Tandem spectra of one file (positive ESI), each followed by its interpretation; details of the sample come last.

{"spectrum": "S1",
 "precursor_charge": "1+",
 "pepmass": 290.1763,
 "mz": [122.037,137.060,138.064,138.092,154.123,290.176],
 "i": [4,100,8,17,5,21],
 "ion": ["","C8H9O2+","","C8H12NO+","C9H16NO+","C17H24NO3+ (precursor)"]}
The ion is C17H24NO3+. Eluted at 4.8 min.

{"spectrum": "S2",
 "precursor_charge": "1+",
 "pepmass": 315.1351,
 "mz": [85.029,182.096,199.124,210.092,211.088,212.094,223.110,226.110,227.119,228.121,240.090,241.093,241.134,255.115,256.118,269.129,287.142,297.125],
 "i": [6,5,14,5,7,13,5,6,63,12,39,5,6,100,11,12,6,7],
 "ion": ["C4H5O2+","C13H12N+","C13H15N2+","C14H12NO+","C13H11N2O+","C13H12N2O+•","","","C14H15N2O+ (C3H4O3 lost)","","C14H12N2O2+•","","C15H17N2O+ (C2H2O3 lost)","C15H15N2O2+ (C2H4O2 lost)","","C16H17N2O2+ (CH2O2 lost)","","C17H17N2O3+ (H2O lost)"]}
C17H19N2O4+; most likely C17H18N2O4 as [M+H]+. No structure assigned. Eluted at 4.7 min.

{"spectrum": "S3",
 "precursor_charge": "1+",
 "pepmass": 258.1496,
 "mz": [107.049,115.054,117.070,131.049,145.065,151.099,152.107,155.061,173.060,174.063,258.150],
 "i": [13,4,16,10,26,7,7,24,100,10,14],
 "ion": ["C7H7O+","C9H7+","C9H9+","C9H7O+","C10H9O+","","C9H14NO+","","C11H9O2+ (C5H11N lost)","","C16H20NO2+ (precursor)"]}
The ion is C16H20NO2+. Eluted at 4.8 min.

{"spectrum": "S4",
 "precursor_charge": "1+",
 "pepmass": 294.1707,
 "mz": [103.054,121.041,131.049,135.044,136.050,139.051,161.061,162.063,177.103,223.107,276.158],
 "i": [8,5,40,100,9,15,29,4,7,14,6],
 "ion": ["C8H7+","","C9H7O+","C8H7O2+","","","C10H9O2+","","","",""]}
The ion is C16H24NO4+. Class: Benzodioxoles. Eluted at 4.7 min.

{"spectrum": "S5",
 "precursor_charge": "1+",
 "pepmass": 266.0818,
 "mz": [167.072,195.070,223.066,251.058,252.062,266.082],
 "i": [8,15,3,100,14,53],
 "ion": ["","C13H9NO+•","","C15H9NO3+•","","C16H12NO3+ (precursor)"]}
The ion is C16H12NO3+. Eluted at 4.8 min.

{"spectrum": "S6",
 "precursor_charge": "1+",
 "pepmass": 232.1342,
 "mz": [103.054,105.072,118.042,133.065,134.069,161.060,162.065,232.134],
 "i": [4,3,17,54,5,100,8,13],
 "ion": ["C8H7+","","C8H6O+•","C9H9O+ (C5H9NO lost)","","C10H9O2+ (C4H9N lost)","","C14H18NO2+ (precursor)"]}
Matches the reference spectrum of Piperlotine A. Formula C14H17NO2, ion [M+H]+, structure COc1ccc(C=CC(=O)N2CCCC2)cc1. Eluted at 4.8 min.

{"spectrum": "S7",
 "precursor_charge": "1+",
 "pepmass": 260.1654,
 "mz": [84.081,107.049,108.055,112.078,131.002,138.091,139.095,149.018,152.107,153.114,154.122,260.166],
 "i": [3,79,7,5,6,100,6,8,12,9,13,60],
 "ion": ["C5H10N+","C7H7O+","","","","C8H12NO+","","","C9H14NO+","","","C16H22NO2+ (precursor)"]}
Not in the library, but it fragments like Piperanine (O=C(C=CCCc1ccc2c(c1)OCO2)N1CCCCC1) offset by -27.9949 = -CO. 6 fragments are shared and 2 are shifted. So [M+H]+ of C16H21NO2. Treat the relationship as a lead only. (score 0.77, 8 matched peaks). Eluted at 4.7 min.

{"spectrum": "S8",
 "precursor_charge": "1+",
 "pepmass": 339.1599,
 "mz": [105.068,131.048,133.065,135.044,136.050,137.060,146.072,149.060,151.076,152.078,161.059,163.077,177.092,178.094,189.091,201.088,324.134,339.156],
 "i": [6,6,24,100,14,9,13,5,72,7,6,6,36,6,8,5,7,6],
 "ion": ["","","C9H9O+","C8H7O2+","","C8H9O2+","C10H10O+•","C9H9O2+","C9H11O2+","","C10H9O2+","C10H11O2+","C11H13O2+","","C12H13O2+","","","C21H23O4+ (precursor)"]}
The ion is C21H23O4+. Eluted at 4.9 min.

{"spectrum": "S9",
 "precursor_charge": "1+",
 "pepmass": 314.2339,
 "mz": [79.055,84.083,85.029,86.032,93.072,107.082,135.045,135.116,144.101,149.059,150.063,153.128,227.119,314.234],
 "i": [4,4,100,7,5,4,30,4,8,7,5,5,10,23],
 "ion": ["C6H7+","","C4H5O2+","","","","C8H7O2+","C10H15+","C7H14NO2+","","","C10H17O+","","C17H32NO4+ (precursor)"]}
The ion is C17H32NO4+. Class: Fatty Acyls. Eluted at 4.7 min.

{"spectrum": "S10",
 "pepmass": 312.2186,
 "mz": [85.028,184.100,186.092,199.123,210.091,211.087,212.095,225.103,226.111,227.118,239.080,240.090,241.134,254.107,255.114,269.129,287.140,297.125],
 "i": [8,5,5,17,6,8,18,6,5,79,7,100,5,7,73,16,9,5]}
No confident match or formula. Eluted at 4.7 min.

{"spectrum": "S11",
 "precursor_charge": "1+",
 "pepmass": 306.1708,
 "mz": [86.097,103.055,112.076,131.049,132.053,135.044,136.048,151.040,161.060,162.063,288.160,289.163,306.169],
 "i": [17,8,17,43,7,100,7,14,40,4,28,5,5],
 "ion": ["C5H12N+","C8H7+","C6H10NO+","C9H7O+","","C8H7O2+","","C8H7O3+","C10H9O2+","","C17H22NO3+ (H2O lost)","","C17H24NO4+ (precursor)"]}
C17H24NO4+; most likely C17H23NO4 as [M+H]+. No structure assigned. Class: Benzodioxoles. Eluted at 4.9 min.

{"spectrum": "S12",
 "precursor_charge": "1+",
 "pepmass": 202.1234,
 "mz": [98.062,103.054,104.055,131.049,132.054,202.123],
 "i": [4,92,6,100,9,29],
 "ion": ["","C8H7+ (C5H9NO lost)","","C9H7O+ (C4H9N lost)","","C13H16NO+ (precursor)"]}
The ion is C13H16NO+. Class: Cinnamic acids and derivatives. Eluted at 4.7 min.

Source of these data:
Source given for the study: food metagenome
Instrument: maXis
Preparation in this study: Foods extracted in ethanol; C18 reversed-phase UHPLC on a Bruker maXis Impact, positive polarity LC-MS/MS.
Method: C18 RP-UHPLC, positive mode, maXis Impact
Material: food
Extract: ethanol
Dose: 1x dilution
Project: FOOD Project - Plate 1
Repository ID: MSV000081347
